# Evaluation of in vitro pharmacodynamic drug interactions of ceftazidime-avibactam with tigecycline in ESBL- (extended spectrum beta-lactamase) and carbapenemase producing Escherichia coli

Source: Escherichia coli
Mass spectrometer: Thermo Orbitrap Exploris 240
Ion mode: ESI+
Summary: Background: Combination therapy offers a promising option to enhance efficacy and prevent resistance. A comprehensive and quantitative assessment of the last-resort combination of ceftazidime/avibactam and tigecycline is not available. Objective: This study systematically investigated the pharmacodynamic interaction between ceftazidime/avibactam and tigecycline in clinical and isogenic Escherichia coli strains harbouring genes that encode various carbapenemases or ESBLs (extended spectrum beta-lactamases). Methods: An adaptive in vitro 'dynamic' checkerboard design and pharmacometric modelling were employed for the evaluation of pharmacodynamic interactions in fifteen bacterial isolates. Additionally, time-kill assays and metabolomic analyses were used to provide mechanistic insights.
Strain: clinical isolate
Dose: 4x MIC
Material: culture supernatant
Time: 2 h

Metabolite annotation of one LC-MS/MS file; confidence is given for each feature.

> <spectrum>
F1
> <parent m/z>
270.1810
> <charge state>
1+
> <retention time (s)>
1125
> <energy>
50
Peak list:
72.106; I=21 | 84.081; I=75 [C5H10N+] | 86.097; I=56 [C5H12N+] | 112.076; I=94 [C6H10NO+]
113.107; I=24 [C6H13N2+] | 141.102; I=33 [C7H13N2O+] | 183.150; I=22 [C10H19N2O+] | 211.144; I=24 [C11H19N2O2+]
225.160; I=100 [C12H21N2O2+] | 242.187; I=34
-> The ion is C13H24N3O3+. Likely class: Carboxylic acids and derivatives. Confidence 0.94.

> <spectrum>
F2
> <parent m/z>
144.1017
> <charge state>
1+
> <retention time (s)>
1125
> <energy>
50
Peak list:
55.054; I=11 [C4H7+] | 56.049; I=6 [C3H6N+] | 70.065; I=39 [C4H8N+] | 72.081; I=8 [C4H10N+]
98.034; I=5 | 98.060; I=50 [C5H8NO+] | 98.096; I=100 [C6H12N+] | 137.025; I=5
144.102; I=26 [C7H14NO2+ (precursor)]
-> The ion is C7H14NO2+. Confidence 1.00.

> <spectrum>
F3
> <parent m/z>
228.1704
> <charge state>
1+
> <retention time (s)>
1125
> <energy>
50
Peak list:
70.065; I=42 [C4H8N+] | 72.081; I=71 [C4H10N+] | 84.081; I=99 [C5H10N+] | 99.055; I=30 [C4H7N2O+]
99.092; I=62 [C5H11N2+] | 112.076; I=57 [C6H10NO+] | 127.087; I=58 [C6H11N2O+] | 183.113; I=32 [C9H15N2O2+]
183.150; I=38 [C10H19N2O+] | 211.145; I=100 [C11H19N2O2+]
-> The ion is C11H22N3O2+. Confidence 0.97.

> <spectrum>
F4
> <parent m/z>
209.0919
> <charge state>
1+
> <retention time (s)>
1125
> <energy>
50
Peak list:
54.969; I=10 | 62.072; I=8 | 70.065; I=100 [C4H8N+] | 84.045; I=58 [C4H6NO+]
85.012; I=9 | 125.071; I=18 [C6H9N2O+] | 181.097; I=28 [C9H13N2O2+]
-> The ion is C10H13N2O3+. Likely class: Carboxylic acids and derivatives. Confidence 1.00.
Structure candidates, most likely first: 1,7-diazatricyclo[7.3.0.03,7]dodecane-2,6,8-trione, O=C1C2CCC(=O)N2C(=O)C2CCCN12 as [M+H]+, p=0.21 | Cyclo(Pro-Glu), O=C(O)CCC1NC(=O)C2CCCN2C1=O as [M+H-H2O]+, p=0.10 | PyroGlu-Pro, O=C1CCC(C(=O)N2CCCC2C(=O)O)N1 as [M+H-H2O]+, p=0.06 | none of these, p=0.63

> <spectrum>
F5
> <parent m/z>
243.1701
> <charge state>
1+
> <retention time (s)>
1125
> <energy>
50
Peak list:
69.070; I=7 [C5H9+] | 70.065; I=36 [C4H8N+] | 84.044; I=16 [C4H6NO+] | 84.081; I=42 [C5H10N+]
85.016; I=7 | 86.096; I=25 [C5H12N+] | 98.060; I=76 [C5H8NO+] | 98.096; I=100 [C6H12N+]
126.055; I=11 [C6H8NO2+] | 226.161; I=7
-> The ion is C12H23N2O3+. Confidence 0.96.

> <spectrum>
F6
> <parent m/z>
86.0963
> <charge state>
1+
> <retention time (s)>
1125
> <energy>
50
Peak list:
41.038; I=12 [C3H5+] | 42.034; I=3 [C2H4N+] | 43.054; I=12 [C3H7+] | 44.049; I=43 [C2H6N+]
57.057; I=3 | 58.065; I=2 | 68.049; I=1 | 69.033; I=2
69.070; I=13 [C5H9+] | 86.096; I=100 [C5H12N+ (precursor)]
-> The ion is C5H12N+. Possibly formed in the source. Confidence 1.00.

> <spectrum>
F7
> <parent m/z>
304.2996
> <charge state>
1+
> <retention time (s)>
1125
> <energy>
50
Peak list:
58.065; I=36 [C3H8N+] | 91.054; I=100 [C7H7+] | 212.237; I=23 [C14H30N+] | 304.300; I=38 [C21H38N+ (precursor)]
-> The ion is C21H38N+. Likely class: Benzene and substituted derivatives. Confidence 1.00.

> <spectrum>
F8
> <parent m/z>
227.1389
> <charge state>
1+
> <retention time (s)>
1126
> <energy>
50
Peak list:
58.065; I=58 [C3H8N+] | 68.049; I=67 [C4H6N+] | 70.065; I=100 [C4H8N+] | 72.081; I=40 [C4H10N+]
82.065; I=52 [C5H8N+] | 86.096; I=32 [C5H12N+] | 114.055; I=36 [C5H8NO2+] | 153.139; I=86 [C9H17N2+]
181.133; I=83 [C10H17N2O+] | 227.139; I=32 [C11H19N2O3+ (precursor)]
-> Ion C11H19N2O3+, likely [M+H]+ of C11H18N2O3; structure open. Likely class: Carboxylic acids and derivatives. Confidence 0.98.
Structure candidates for C11H18N2O3 [M+H]+, most likely first: cyclo(L-Leu-L-4-Hyp), CC(C)CC1NC(=O)C2CC(O)CN2C1=O, p=0.12 | CC(C)CC1NC(=O)C2C(O)CCN2C1=O, p=0.10 | CCC(C)C1NC(=O)C2C(O)CCN2C1=O, p=0.07 | CCC(C)C1NC(=O)C2CCC(O)N2C1=O, p=0.04 | Staphyloamide A, CCC(C)C1NC(=O)C2(O)CCCN2C1=O, p=0.04 | none of these, p=0.63

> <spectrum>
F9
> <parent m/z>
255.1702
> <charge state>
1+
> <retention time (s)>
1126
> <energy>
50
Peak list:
70.065; I=52 [C4H8N+] | 86.097; I=100 [C5H12N+] | 158.118; I=34 [C8H16NO2+] | 255.171; I=58 [C13H23N2O3+ (precursor)]
-> The ion is C13H23N2O3+. Confidence 0.91.

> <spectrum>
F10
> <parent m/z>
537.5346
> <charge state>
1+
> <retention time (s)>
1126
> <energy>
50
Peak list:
149.932; I=4 | 225.129; I=5 | 281.295; I=10 [C18H37N2+] | 282.279; I=100 [C18H36NO+]
299.305; I=8 [C18H39N2O+]
-> Ion C34H69N2O2+, likely [M+H]+ of C34H68N2O2; structure open. Likely class: Fatty Acyls. Confidence 0.99.
Structure candidates for C34H68N2O2 [M+H]+, most likely first: N-[2-(hexadecanoylamino)ethyl]hexadecanamide, CCCCCCCCCCCCCCCC(=O)NCCNC(=O)CCCCCCCCCCCCCCC, p=0.59 | none of these, p=0.41

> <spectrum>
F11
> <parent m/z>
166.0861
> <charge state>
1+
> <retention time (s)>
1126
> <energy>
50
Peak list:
93.070; I=3 [C7H9+] | 103.054; I=14 [C8H7+] | 107.049; I=3 [C7H7O+] | 120.081; I=100 [C8H10N+]
131.049; I=2 [C9H7O+]
-> [M+H]+, C9H11NO2, NC(Cc1ccccc1)C(=O)O, Phenylalanine [level 2]. Belongs to Organic acids and derivatives / Carboxylic acids and derivatives.

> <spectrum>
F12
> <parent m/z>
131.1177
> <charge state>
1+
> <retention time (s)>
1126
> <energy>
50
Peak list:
41.039; I=11 | 46.029; I=19 [CH4NO+] | 58.029; I=27 [C2H4NO+] | 69.070; I=55 [C5H9+]
72.081; I=19 [C4H10N+] | 85.084; I=14 | 86.096; I=100 [C5H12N+] | 103.054; I=19
114.091; I=45 [C6H12NO+] | 131.118; I=26 [C6H15N2O+ (precursor)]
-> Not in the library, but it fragments like C3 1 N-Acyl Cadaverine (C=CC(=O)NCCCCCN) offset by -26.0157 = -C2H2. That gives C6H14N2O ([M+H]+). The scaffold is a hypothesis.
